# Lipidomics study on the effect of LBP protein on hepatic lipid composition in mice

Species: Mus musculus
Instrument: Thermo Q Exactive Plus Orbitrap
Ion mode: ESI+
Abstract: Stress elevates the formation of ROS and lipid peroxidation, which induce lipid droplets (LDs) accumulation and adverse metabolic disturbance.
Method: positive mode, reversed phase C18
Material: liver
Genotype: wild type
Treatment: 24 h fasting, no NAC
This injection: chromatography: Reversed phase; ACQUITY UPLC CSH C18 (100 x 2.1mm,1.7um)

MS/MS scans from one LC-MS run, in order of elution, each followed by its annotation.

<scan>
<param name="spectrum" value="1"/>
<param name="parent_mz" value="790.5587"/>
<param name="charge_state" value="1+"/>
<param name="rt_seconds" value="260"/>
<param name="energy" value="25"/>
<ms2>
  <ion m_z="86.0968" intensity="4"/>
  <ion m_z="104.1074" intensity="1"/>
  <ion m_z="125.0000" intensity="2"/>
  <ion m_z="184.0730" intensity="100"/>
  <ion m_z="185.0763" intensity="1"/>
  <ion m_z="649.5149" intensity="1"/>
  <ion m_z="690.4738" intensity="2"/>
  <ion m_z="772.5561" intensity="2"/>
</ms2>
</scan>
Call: Likely formula C42H80NO10P ([M+H]+, ion C42H81NO10P+). Likely class: Glycerophospholipids.
Peak formulas, by exact mass: 184.0730 C5H15NO4P+

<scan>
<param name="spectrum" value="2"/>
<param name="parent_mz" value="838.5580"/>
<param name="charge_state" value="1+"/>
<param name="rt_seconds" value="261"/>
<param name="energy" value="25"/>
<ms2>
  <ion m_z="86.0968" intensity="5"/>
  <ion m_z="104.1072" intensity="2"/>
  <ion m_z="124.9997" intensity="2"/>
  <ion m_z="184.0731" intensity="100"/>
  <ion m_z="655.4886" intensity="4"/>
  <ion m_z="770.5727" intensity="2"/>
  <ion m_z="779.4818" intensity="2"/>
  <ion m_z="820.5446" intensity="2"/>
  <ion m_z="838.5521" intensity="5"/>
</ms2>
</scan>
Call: Ion formula C46H81NO10P+; adduct and structure open. Likely class: Glycerophospholipids.
Peak formulas, by exact mass: 86.0968 C5H12N+ | 184.0731 C5H15NO4P+ | 838.5521 C46H81NO10P+ (precursor)

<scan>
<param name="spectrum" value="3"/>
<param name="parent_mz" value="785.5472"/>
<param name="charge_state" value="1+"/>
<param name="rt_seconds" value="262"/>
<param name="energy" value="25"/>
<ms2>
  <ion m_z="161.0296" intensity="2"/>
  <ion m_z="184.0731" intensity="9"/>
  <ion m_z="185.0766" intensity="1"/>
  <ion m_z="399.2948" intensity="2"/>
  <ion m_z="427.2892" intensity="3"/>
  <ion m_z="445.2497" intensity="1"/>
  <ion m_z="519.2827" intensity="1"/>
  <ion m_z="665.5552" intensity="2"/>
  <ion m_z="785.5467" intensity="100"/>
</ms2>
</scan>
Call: No annotation.

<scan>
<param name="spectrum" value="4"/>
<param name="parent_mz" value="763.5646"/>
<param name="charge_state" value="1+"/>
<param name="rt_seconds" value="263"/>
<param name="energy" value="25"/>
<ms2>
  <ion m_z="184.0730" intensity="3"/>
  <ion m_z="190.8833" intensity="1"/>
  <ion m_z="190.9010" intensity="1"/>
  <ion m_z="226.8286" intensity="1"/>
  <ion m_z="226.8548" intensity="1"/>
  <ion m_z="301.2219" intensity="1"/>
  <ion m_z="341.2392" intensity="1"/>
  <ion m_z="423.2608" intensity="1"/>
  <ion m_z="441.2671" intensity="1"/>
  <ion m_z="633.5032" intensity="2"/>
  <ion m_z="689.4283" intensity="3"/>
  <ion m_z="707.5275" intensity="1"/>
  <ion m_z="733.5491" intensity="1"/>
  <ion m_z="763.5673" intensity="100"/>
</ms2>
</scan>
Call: Unassigned.

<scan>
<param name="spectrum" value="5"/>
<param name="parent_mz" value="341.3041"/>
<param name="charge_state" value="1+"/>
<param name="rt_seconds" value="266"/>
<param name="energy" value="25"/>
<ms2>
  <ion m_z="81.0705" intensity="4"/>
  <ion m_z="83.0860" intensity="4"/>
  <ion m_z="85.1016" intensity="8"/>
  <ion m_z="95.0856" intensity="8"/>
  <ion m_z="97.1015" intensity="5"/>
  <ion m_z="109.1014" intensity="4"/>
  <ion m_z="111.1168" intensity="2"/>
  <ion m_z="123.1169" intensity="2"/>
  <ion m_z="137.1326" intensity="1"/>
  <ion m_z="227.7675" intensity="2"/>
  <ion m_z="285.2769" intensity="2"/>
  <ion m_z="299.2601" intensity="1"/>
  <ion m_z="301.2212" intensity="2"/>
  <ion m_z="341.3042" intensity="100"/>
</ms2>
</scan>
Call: Ion formula C21H41O3+; adduct and structure open. Likely class: Glycerolipids. Possibly formed in the source.
Peak formulas, by exact mass: 81.0705 C6H9+ | 83.0860 C6H11+ | 85.1016 C6H13+ | 95.0856 C7H11+ | 97.1015 C7H13+ | 109.1014 C8H13+ | 111.1168 C8H15+ | 123.1169 C9H15+ | 137.1326 C10H17+ | 299.2601 C18H35O3+ loss of C3H6 | 341.3042 C21H41O3+ (precursor)

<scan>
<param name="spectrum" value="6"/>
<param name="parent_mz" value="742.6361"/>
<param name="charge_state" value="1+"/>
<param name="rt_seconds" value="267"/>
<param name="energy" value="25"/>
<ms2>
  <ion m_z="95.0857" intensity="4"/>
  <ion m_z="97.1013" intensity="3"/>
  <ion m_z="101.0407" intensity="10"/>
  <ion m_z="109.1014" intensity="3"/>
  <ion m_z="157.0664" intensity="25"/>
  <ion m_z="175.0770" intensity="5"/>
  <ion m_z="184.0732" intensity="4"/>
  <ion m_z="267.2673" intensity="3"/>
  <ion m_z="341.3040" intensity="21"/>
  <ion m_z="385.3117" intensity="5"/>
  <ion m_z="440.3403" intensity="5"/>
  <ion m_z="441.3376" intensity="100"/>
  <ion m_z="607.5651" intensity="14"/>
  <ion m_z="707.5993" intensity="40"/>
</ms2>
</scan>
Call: Head-group and chain ions give diacylglycerol: DG 18:0_26:6, C47H80O5, [M+NH4]+. Double-bond positions are not determined.
Peak formulas, by exact mass: 95.0857 C7H11+ | 385.3117 C26H41O2+ | 441.3376 C29H45O3+ | 607.5651 C39H75O4+ | 707.5993 C47H79O4+ loss of H2O + NH3

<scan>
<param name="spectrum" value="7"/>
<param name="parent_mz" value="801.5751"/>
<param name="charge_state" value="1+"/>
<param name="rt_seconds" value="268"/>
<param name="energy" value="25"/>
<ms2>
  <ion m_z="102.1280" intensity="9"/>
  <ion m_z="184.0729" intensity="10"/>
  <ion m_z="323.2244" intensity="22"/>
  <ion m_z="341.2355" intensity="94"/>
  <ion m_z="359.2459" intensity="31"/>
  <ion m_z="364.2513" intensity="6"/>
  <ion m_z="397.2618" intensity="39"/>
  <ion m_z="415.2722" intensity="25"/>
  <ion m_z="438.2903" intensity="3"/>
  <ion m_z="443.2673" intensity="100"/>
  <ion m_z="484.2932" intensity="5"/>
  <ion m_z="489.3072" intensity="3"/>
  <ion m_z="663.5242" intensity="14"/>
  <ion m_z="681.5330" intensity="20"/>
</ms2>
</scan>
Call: Unassigned.

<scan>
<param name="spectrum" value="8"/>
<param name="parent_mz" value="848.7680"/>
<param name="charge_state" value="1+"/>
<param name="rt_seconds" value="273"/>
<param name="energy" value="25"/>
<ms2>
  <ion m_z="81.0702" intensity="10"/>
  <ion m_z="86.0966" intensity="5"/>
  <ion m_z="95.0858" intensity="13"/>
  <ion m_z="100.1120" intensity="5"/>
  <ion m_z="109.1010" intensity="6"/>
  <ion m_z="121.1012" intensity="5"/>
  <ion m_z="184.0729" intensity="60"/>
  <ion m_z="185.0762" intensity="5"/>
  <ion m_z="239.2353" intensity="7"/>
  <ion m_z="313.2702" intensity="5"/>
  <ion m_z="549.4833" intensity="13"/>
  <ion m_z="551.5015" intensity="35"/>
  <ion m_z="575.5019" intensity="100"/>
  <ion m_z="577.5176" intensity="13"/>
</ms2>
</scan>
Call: [M+NH4]+ of TG 50:2, C53H98O6 (rule-based lipid annotation).
Peak formulas, by exact mass: 81.0702 C6H9+ | 95.0858 C7H11+ | 100.1120 C6H14N+ | 109.1010 C8H13+ | 121.1012 C9H13+ | 575.5019 C37H67O4+ | 577.5176 C37H69O4+

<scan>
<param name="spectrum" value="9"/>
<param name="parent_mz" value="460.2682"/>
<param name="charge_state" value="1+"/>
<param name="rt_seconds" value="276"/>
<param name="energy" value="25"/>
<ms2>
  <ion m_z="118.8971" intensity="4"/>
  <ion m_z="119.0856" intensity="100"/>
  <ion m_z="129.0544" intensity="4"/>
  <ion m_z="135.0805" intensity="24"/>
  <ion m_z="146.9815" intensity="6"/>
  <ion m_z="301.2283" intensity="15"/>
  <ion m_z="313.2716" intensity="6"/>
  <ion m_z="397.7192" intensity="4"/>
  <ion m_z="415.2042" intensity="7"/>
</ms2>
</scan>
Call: No annotation.

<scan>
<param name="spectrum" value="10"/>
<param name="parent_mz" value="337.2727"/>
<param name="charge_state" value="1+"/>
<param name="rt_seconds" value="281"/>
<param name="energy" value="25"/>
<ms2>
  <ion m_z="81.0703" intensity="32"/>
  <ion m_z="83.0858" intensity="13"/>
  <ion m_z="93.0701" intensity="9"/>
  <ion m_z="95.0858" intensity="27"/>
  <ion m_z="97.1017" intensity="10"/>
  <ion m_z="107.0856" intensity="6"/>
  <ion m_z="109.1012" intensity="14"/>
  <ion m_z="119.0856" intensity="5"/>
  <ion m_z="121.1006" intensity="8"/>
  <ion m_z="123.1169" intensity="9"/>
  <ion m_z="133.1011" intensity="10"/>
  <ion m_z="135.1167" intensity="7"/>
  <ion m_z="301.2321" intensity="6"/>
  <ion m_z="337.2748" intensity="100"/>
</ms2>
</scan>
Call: Ion formula C21H37O3+; adduct and structure open.
Peak formulas, by exact mass: 81.0703 C6H9+ | 83.0858 C6H11+ | 93.0701 C7H9+ | 95.0858 C7H11+ | 97.1017 C7H13+ | 107.0856 C8H11+ | 109.1012 C8H13+ | 119.0856 C9H11+ | 121.1006 C9H13+ | 123.1169 C9H15+ | 133.1011 C10H13+ | 135.1167 C10H15+ | 337.2748 C21H37O3+ (precursor)

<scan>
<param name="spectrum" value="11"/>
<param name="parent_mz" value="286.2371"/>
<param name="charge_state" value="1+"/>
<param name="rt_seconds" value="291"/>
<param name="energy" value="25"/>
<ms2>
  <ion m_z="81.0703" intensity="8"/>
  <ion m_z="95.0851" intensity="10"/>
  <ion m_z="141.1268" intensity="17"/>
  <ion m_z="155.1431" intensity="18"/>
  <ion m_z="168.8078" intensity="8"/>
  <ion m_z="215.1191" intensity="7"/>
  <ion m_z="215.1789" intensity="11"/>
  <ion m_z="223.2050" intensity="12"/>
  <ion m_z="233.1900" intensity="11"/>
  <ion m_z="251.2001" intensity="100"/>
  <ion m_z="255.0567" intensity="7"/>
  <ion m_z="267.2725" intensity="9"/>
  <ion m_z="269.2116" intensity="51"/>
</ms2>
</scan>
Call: Likely formula C16H28O3 ([M+NH4]+, ion C16H32NO3+).
Peak formulas, by exact mass: 81.0703 C6H9+ | 95.0851 C7H11+ | 141.1268 C9H17O+ | 155.1431 C10H19O+ | 215.1789 C16H23+ loss of H9NO3 | 233.1900 C16H25O+ loss of 2 H2O + NH3 | 251.2001 C16H27O2+ loss of H2O + NH3 | 269.2116 C16H29O3+ loss of NH3

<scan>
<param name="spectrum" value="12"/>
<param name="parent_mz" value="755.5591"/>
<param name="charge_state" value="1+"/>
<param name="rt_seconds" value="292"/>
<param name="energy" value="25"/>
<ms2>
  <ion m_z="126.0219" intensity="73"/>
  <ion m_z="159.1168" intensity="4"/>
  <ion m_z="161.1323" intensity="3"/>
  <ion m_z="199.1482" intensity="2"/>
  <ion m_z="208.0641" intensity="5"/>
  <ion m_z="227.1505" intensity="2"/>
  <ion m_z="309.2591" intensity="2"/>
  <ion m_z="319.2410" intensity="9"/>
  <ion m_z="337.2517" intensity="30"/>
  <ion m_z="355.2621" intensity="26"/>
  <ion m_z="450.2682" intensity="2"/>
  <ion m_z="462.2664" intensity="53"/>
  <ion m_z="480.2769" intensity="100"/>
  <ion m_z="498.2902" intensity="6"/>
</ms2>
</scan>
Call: Not annotated.

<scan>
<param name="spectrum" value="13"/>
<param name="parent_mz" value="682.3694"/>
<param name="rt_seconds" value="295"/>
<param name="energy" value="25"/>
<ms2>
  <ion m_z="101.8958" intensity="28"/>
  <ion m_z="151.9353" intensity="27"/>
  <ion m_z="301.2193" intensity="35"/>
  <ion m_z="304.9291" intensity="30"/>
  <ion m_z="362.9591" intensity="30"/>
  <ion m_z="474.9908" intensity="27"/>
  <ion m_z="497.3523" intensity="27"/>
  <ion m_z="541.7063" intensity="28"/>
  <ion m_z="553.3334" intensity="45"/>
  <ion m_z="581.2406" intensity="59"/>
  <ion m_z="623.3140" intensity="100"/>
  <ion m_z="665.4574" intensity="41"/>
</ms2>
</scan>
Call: Unknown.

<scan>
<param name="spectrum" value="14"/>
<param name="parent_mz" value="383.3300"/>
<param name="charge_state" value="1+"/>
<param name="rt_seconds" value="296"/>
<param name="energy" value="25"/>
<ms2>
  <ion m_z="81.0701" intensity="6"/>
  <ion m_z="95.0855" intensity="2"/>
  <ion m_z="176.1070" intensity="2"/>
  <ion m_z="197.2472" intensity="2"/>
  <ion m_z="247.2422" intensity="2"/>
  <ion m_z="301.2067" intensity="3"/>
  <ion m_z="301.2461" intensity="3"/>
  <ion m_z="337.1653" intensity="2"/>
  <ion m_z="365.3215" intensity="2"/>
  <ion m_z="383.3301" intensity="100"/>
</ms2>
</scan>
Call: Ion formula C27H43O+; adduct and structure open.
Peak formulas, by exact mass: 81.0701 C6H9+ | 95.0855 C7H11+ | 247.2422 C18H31+ | 365.3215 C27H41+ loss of H2O | 383.3301 C27H43O+ (precursor)
Candidates, with the chance of each: 3,5-cholestadien-7-one, CC(C)CCCC(C)C1CCC2C3C(=O)C=C4C=CCCC4(C)C3CCC12C as [M+H]+, p=0.17 | CC(C)CCCC(C)C1CCC2C3C(C=O)=C4C=CCCC4(C)C3CCC12C as [M+H]+, p=0.04 | 7-Oxocholesterol, CC(C)CCCC(C)C1CCC2C3C(=O)C=C4CC(O)CCC4(C)C3CCC12C as [M+H-H2O]+, p=0.03 | other, p=0.76

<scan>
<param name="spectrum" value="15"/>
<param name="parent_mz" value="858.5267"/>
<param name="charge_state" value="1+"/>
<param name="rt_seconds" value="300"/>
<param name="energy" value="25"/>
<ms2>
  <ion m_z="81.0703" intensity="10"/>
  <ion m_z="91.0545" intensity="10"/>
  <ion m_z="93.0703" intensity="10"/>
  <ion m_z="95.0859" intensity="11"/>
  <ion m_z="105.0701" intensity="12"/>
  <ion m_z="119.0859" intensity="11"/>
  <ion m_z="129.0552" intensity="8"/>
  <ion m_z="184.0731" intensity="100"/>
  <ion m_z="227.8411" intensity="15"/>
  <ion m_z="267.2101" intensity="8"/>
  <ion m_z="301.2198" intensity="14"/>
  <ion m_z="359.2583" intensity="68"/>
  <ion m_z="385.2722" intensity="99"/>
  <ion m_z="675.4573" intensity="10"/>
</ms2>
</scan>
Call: Likely formula C48H76NO10P ([M+H]+, ion C48H77NO10P+). Likely class: Glycerophospholipids.
Peak formulas, by exact mass: 81.0703 C6H9+ | 91.0545 C7H7+ | 93.0703 C7H9+ | 95.0859 C7H11+ | 105.0701 C8H9+ | 119.0859 C9H11+ | 129.0552 C6H9O3+ | 184.0731 C5H15NO4P+ | 359.2583 C23H35O3+ | 385.2722 C18H42O6P+

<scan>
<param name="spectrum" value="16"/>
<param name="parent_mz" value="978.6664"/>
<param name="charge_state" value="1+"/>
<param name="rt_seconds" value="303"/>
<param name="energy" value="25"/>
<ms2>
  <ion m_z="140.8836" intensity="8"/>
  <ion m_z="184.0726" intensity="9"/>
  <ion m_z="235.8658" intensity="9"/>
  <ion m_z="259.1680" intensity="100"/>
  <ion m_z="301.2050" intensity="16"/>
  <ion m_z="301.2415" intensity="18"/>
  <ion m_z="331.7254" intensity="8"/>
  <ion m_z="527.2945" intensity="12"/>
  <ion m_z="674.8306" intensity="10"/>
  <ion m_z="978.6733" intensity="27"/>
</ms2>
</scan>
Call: Unassigned.

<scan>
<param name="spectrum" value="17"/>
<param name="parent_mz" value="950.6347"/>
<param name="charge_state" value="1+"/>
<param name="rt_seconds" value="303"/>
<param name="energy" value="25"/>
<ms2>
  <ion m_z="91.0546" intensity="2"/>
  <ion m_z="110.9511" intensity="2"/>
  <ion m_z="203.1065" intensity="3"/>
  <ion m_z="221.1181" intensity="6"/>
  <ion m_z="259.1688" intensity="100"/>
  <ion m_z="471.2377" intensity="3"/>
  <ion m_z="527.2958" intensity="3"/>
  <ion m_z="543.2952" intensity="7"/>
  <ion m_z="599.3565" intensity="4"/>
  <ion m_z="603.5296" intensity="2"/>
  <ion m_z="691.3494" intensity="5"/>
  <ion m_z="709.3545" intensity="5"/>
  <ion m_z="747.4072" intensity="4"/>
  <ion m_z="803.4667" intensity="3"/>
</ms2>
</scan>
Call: Unassigned.

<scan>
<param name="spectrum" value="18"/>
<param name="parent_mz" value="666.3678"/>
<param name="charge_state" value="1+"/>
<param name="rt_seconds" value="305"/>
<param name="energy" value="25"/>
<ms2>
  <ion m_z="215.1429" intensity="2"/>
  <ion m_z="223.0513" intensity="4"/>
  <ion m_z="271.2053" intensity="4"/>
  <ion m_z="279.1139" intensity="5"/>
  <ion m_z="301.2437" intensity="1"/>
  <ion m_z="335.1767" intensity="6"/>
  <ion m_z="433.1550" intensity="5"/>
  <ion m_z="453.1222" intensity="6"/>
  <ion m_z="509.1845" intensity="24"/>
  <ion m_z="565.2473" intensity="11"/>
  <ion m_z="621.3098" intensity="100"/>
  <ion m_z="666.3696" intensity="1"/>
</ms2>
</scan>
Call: Not annotated.

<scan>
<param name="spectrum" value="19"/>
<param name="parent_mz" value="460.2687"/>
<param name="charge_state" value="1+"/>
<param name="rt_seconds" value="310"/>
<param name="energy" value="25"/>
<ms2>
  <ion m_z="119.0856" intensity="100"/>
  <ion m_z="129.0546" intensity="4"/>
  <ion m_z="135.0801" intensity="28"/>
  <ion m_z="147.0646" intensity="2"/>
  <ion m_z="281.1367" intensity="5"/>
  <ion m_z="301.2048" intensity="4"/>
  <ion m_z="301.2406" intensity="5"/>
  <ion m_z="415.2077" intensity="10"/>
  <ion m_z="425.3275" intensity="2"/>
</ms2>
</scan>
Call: No confident match or formula.

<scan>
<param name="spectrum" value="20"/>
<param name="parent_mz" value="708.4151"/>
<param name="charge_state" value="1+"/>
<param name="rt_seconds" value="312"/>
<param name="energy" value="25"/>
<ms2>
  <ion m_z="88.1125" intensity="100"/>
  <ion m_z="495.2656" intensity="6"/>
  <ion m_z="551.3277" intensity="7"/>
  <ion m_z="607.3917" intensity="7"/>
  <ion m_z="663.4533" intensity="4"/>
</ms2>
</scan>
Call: Not annotated.
